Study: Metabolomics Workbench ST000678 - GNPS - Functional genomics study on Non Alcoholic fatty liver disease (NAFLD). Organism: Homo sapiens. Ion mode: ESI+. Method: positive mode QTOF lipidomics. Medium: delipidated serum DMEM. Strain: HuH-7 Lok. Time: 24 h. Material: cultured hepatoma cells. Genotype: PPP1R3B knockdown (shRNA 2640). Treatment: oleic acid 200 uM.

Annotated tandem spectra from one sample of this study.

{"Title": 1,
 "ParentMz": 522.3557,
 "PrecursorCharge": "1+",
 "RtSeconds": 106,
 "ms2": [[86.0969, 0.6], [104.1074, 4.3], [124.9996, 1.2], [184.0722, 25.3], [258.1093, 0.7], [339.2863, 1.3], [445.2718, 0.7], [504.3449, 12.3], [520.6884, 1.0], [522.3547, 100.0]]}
Fragments: 504.3449 C26H51NO6P+, 184.0722 C5H15NO4P+, 124.9996 C2H6O4P+, 104.1074 C5H14NO+. LPC 18:1, C26H52NO7P, [M+H]+; lysophosphatidylcholine by its class-specific fragments. The chain is known only by its carbons and double bonds.

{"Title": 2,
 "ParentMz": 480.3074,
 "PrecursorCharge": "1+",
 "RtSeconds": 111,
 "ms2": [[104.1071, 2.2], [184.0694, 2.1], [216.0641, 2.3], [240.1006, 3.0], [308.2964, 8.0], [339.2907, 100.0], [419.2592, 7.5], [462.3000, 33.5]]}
Peaks explained: 462.3000 C23H45NO6P+, 339.2907 C21H39O3+, 308.2964 C20H38NO+. Level 3: LPE 18:1 | C23H46NO7P | [M+H]+.

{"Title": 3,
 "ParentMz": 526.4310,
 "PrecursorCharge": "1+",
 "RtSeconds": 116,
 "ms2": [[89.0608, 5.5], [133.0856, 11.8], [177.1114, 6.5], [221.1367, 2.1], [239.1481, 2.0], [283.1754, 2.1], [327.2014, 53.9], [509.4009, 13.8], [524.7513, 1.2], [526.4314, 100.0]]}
Peaks explained: 509.4009 C27H57O8+, 327.2014 C14H31O8+. Likely formula C27H56O8 ([M+NH4]+, ion C27H60NO8+). Likely class: Organooxygen compounds.

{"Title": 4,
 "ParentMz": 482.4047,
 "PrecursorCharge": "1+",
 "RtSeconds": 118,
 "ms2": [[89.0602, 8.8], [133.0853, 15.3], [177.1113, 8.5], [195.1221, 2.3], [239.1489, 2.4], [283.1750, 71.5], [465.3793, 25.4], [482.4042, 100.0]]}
Fragments: 465.3793 C25H53O7+, 283.1750 C12H27O7+. Likely formula C25H52O7 ([M+NH4]+, ion C25H56NO7+). Likely class: Organooxygen compounds.
Possible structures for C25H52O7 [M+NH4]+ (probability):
  CCCCCCCCCCCCCOCCOCCOCCOCCOCCOCCO (0.22)
  CCCCCCCCCCCC(C)OCCOCCOCCOCCOCCOCCO (in silico) (0.10)
  none of these (0.68)

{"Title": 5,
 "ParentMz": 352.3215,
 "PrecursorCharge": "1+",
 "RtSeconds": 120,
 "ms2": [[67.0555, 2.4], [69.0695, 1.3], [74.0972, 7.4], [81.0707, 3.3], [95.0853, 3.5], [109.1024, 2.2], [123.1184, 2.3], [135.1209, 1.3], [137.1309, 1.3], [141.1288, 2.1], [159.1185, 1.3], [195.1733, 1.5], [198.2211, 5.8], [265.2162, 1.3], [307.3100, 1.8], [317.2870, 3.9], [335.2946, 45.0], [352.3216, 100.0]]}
Fragment formulas: 335.2946 C22H39O2+, 74.0972 C4H12N+. Ion formula C22H42NO2+; adduct and structure open.

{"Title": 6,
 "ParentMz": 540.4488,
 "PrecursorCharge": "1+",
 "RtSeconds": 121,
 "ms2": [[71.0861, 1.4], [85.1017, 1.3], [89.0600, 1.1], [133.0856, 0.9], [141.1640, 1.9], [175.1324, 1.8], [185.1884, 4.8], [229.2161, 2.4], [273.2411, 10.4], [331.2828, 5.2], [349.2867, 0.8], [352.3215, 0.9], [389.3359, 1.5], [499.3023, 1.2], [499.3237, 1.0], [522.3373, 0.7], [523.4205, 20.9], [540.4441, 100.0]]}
Main product ions: 523.4205 C28H59O8+, 273.2411 C16H33O3+. Likely formula C28H58O8 ([M+NH4]+, ion C28H62NO8+). Likely class: Organooxygen compounds.
Possible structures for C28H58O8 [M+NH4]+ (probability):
  CCCCCCCCCCOCCOCCOCCOCC(C)OCC(C)OCC(C)OCC(C)O (in silico) (0.11)
  none of these (0.89)

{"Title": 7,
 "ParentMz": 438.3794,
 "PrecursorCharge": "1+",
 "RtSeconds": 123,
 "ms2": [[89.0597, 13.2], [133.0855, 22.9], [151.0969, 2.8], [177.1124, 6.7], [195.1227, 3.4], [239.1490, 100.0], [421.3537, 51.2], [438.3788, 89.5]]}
Fragments: 421.3537 C23H49O6+, 239.1490 C10H23O6+. Likely formula C23H48O6 ([M+NH4]+, ion C23H52NO6+). Likely class: Organooxygen compounds.
Possible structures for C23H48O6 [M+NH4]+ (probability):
  2-[2-[2-[2-(2-tridecoxyethoxy)ethoxy]ethoxy]ethoxy]ethanol, CCCCCCCCCCCCCOCCOCCOCCOCCOCCO (0.20)
  CCCCCCCCCCCC(C)OCCOCCOCCOCCOCCO (in silico) (0.08)
  CC(C)CC(C)CCCC(C)CCOCCOCCOCCOCCOCCO (0.03)
  none of these (0.69)

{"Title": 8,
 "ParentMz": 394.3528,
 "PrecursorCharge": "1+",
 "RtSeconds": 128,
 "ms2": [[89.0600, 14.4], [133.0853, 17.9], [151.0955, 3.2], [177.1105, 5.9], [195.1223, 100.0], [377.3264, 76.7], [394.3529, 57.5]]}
Assigned ions: 377.3264 C21H45O5+, 195.1223 C8H19O5+. Likely formula C21H44O5 ([M+NH4]+, ion C21H48NO5+). Likely class: Organooxygen compounds.
Possible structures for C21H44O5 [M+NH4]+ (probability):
  2-[2-[2-(2-tridecoxyethoxy)ethoxy]ethoxy]ethanol, CCCCCCCCCCCCCOCCOCCOCCOCCO (0.26)
  2-[2-[2-[2-(11-methyldodecoxy)ethoxy]ethoxy]ethoxy]ethanol, CC(C)CCCCCCCCCCOCCOCCOCCOCCO (0.03)
  none of these (0.71)

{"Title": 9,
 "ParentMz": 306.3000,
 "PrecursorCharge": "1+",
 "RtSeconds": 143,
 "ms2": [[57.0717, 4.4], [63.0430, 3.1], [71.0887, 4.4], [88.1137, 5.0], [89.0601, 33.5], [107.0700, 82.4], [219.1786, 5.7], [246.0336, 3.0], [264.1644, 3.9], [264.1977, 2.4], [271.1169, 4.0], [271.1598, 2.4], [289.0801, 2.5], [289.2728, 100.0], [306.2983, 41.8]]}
Assigned ions: 289.2728 C17H37O3+, 107.0700 C4H11O3+. Likely formula C17H36O3 ([M+NH4]+, ion C17H40NO3+). Likely class: Organooxygen compounds.
Possible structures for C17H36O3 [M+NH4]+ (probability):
  2-(2-tridecoxyethoxy)ethanol, CCCCCCCCCCCCCOCCOCCO (0.44)
  2-[2-(11-methyldodecoxy)ethoxy]ethanol, CC(C)CCCCCCCCCCOCCOCCO (0.03)
  none of these (0.53)

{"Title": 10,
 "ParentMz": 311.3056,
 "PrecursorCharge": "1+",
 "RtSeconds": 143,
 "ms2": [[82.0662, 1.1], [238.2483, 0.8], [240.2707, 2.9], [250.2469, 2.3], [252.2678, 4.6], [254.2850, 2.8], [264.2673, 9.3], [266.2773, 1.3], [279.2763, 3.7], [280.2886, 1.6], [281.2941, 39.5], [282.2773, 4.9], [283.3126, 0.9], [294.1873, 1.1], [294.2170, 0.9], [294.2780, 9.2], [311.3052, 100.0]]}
Peaks explained: 294.2780 C19H36NO+, 282.2773 C18H36NO+, 281.2941 C18H37N2+, 264.2673 C18H34N+. Ion formula C19H39N2O+; adduct and structure open.

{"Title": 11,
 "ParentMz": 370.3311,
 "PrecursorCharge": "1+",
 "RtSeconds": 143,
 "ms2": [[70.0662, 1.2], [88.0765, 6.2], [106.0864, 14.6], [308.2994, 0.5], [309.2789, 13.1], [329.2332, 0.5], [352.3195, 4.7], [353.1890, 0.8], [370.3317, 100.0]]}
Main product ions: 309.2789 C20H37O2+, 106.0864 C4H12NO2+, 88.0765 C4H10NO+. Lipid FA 18:1 amide of diethanolamine (C22H43NO3, [M+H]+); chains and positions are not fixed.

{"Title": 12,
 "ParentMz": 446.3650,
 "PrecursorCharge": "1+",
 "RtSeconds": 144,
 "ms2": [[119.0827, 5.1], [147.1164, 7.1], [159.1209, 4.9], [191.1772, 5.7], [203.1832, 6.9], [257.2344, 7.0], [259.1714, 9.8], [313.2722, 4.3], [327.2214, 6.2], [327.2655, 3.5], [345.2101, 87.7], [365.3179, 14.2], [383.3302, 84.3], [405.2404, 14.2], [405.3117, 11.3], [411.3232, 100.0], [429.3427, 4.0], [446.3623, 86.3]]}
Fragment formulas: 411.3232 C28H43O2+, 383.3302 C27H43O+, 365.3179 C27H41+, 147.1164 C11H15+. Likely formula C28H44O3 ([M+NH4]+, ion C28H48NO3+).
Possible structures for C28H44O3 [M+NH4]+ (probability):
  CC1CCC2(C(=O)O)CCC3C(=CCC4C3(C)CCC3C(C)(C)C(O)CCC34C)C2C1 (0.33)
  CC1CCCC2(C(=O)O)CCC3C(=CCC4C3(C)CCC3C(C)(C)C(O)CCC34C)C12 (0.14)
  C=C(C)C1CCC2(C(=O)O)CCC3C(CCC4C3CCC3C(C)(C)C(O)CCC43C)C12 (0.04)
  CC1C(O)CCC2(C)C1CCC1(C)C3CCC4(C(=O)O)CCC(C)(C)CC4C3=CCC12 (0.04)
  none of these (0.45)

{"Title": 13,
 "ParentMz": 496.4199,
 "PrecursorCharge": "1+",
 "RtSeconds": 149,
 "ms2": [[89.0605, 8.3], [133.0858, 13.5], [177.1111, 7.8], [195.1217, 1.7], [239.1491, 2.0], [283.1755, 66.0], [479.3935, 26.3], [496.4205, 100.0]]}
Assigned ions: 479.3935 C26H55O7+, 283.1755 C12H27O7+. Likely formula C26H54O7 ([M+NH4]+, ion C26H58NO7+). Likely class: Organooxygen compounds.
Possible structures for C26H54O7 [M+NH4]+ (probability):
  3,6,9,12,15,18-Hexaoxadotriacontan-1-ol, CCCCCCCCCCCCCCOCCOCCOCCOCCOCCOCCO (0.30)
  CCCCCCCCCCCCC(C)OCCOCCOCCOCCOCCOCCO (in silico) (0.07)
  none of these (0.63)

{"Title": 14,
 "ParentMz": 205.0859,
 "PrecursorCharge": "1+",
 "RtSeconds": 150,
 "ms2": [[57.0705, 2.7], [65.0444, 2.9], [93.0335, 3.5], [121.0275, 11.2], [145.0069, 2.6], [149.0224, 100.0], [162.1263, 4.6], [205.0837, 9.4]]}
Peaks explained: 149.0224 C8H5O3+, 121.0275 C7H5O2+. Ion formula C12H13O3+; adduct and structure open. Likely class: Benzene and substituted derivatives.

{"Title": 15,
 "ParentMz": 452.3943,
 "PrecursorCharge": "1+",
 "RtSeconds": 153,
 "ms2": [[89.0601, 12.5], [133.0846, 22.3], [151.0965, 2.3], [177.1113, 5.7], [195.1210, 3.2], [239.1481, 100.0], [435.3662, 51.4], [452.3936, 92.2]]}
Peaks explained: 435.3662 C24H51O6+, 239.1481 C10H23O6+. Likely formula C24H50O6 ([M+NH4]+, ion C24H54NO6+). Likely class: Organooxygen compounds.
Possible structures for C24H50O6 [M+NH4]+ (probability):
  CCCCCCCCCCCCCCOCCOCCOCCOCCOCCO (0.43)
  CCCCCCCCCCCCC(C)OCCOCCOCCOCCOCCO (in silico) (0.05)
  none of these (0.52)

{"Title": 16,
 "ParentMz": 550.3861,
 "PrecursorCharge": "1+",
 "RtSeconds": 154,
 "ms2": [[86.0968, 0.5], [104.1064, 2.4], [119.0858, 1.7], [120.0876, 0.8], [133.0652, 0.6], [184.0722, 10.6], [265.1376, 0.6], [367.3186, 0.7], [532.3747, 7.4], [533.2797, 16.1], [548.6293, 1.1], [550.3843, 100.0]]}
lysophosphatidylcholine; LPC 20:1; C28H56NO7P; [M+H]+. Double-bond position and branching are not determined.

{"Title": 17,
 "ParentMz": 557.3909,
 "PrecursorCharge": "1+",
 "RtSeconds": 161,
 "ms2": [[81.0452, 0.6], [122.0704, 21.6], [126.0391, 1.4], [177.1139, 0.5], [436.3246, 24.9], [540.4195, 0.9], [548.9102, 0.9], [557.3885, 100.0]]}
Assigned ions: 436.3246 C26H46NO2S+, 122.0704 C6H8N3+. Likely formula C32H53N4O2S ([M]+, ion C32H53N4O2S+). Likely class: Diazines.
Possible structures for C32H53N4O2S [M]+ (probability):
  CCCCCCCCC=CCCCCCCCCCC(=O)OCCc1sc[n+](Cc2cnc(C)nc2N)c1C (in silico) (0.12)
  CCCCCCCCC=CCCCCCCCCCC(=O)Nc1nc(C)ncc1C[n+]1csc(CCO)c1C (in silico) (0.08)
  none of these (0.80)

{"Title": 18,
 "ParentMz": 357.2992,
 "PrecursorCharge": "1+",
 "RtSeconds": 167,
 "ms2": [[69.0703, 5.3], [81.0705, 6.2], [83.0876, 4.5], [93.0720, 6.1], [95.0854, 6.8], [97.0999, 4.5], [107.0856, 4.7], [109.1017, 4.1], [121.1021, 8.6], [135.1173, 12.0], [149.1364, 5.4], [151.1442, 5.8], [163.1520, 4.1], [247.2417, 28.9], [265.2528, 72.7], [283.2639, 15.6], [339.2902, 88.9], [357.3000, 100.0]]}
Fragments: 339.2902 C21H39O3+, 283.2639 C18H35O2+, 265.2528 C18H33O+, 247.2417 C18H31+, 135.1173 C10H15+, 121.1021 C9H13+. Ion formula C21H41O4+; adduct and structure open. Likely class: Glycerolipids.

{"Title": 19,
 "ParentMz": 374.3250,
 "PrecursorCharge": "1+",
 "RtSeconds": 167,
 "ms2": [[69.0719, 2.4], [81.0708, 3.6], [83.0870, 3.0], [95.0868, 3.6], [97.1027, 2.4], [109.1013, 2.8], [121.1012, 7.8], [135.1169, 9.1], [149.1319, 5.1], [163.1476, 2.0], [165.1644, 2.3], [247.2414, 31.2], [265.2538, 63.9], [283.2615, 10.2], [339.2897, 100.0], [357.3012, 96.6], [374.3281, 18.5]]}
Main product ions: 357.3012 C21H41O4+, 339.2897 C21H39O3+, 265.2538 C18H33O+, 247.2414 C18H31+. Lipid MG 18:1 (C21H40O4, [M+NH4]+); chains and positions are not fixed.

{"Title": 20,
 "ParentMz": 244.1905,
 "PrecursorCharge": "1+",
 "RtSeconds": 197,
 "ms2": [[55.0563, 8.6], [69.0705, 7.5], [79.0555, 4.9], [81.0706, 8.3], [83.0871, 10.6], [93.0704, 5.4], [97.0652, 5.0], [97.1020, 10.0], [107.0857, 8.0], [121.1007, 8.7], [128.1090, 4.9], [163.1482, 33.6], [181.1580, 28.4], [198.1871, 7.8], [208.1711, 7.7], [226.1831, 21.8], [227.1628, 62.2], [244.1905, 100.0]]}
Peaks explained: 227.1628 C13H23O3+, 163.1482 C12H19+. Ion formula C13H26NO3+; adduct and structure open. Likely class: Fatty Acyls.

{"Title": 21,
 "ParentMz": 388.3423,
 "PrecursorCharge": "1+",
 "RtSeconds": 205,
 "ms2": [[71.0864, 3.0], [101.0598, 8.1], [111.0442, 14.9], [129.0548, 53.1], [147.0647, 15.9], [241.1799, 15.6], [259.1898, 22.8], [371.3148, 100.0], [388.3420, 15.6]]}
Fragment formulas: 371.3148 C22H43O4+, 259.1898 C14H27O4+, 147.0647 C6H11O4+, 129.0548 C6H9O3+, 111.0442 C6H7O2+, 101.0598 C5H9O2+. Ion formula C22H46NO4+; adduct and structure open. Likely class: Fatty Acyls.

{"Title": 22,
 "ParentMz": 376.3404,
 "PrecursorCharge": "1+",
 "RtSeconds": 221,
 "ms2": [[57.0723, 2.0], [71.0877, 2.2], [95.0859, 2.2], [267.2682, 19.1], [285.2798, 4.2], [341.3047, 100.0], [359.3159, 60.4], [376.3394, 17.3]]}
Assigned ions: 359.3159 C21H43O4+, 341.3047 C21H41O3+, 285.2798 C18H37O2+, 267.2682 C18H35O+. Likely formula C21H42O4 ([M+NH4]+, ion C21H46NO4+). Likely class: Glycerolipids.

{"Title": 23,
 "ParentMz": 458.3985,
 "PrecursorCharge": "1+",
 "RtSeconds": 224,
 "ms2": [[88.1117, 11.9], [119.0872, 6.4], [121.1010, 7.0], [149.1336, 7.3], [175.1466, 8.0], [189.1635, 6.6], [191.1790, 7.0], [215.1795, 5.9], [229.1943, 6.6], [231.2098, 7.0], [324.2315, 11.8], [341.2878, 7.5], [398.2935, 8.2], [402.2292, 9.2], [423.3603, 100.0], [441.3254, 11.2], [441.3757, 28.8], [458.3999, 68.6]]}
Fragment formulas: 441.3757 C30H49O2+, 423.3603 C30H47O+, 231.2098 C17H27+, 191.1790 C14H23+, 121.1010 C9H13+, 88.1117 C5H14N+. Ion formula C30H52NO2+; adduct and structure open.

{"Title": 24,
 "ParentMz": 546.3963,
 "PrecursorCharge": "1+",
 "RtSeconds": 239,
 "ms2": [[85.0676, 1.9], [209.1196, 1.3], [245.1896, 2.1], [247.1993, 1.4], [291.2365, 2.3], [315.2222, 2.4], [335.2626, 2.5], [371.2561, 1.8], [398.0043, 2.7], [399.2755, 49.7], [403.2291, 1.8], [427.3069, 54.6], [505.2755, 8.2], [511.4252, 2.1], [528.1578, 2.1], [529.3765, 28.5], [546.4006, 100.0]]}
Likely formula C29H52O8 ([M+NH4]+, ion C29H56NO8+).
Possible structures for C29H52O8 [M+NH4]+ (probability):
  CCCCCCC(=O)OCC(COC(=O)CCCC)(COC(=O)CCCC)COC(=O)CCCCCC (0.46)
  none of these (0.54)

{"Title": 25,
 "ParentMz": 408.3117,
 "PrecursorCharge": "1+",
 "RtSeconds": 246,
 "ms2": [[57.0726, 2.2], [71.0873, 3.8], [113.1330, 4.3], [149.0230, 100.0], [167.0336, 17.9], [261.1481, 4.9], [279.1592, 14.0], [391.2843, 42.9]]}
Main product ions: 391.2843 C24H39O4+, 279.1592 C16H23O4+, 167.0336 C8H7O4+, 149.0230 C8H5O3+, 113.1330 C8H17+. Likely formula C24H38O4 ([M+NH4]+, ion C24H42NO4+). Likely class: Benzene and substituted derivatives.
Possible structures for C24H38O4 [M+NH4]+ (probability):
  Bis(2-ethylhexyl) terephthalate, CCCCC(CC)COC(=O)c1ccc(C(=O)OCC(CC)CCCC)cc1 (0.30)
  bis(2-ethylhexyl) benzene-1,3-dicarboxylate, CCCCC(CC)COC(=O)c1cccc(C(=O)OCC(CC)CCCC)c1 (0.05)
  none of these (0.65)

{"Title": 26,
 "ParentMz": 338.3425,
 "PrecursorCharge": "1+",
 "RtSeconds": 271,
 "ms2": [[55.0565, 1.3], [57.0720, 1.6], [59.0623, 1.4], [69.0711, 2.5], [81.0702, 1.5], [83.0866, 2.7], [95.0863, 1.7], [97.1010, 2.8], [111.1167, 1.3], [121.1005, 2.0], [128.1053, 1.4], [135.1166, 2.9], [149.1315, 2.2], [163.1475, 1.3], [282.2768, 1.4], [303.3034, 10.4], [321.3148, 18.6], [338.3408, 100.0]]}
Fragment formulas: 321.3148 C22H41O+, 303.3034 C22H39+. Ion formula C22H44NO+; adduct and structure open. Likely class: Fatty Acyls.

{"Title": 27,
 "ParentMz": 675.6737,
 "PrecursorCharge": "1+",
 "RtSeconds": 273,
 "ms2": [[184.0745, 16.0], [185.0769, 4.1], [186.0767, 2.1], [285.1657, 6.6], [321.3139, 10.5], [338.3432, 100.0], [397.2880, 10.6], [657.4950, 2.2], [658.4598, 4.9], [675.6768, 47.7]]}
Fragment formulas: 338.3432 C22H44NO+, 321.3139 C22H41O+. Ion formula C44H87N2O2+; adduct and structure open.

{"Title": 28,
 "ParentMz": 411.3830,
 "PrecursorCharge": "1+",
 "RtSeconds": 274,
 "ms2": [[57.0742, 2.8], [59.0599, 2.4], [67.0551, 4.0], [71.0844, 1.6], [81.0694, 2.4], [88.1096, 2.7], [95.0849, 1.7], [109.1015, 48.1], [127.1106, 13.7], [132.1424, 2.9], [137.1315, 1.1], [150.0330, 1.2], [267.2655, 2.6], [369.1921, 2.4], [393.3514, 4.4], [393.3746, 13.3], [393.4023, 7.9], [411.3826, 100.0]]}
Fragment formulas: 393.3746 C26H49O2+, 127.1106 C8H15O+, 109.1015 C8H13+, 81.0694 C6H9+, 67.0551 C5H7+. Ion formula C26H51O3+; adduct and structure open.

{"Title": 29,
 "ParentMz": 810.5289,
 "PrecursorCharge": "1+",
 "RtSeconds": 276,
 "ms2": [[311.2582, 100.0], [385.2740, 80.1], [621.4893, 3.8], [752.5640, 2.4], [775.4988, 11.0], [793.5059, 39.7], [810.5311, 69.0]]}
Fragments: 793.5059 C44H74O10P+, 311.2582 C19H35O3+. Likely formula C44H73O10P ([M+NH4]+, ion C44H77NO10P+). Likely class: Glycerophospholipids.
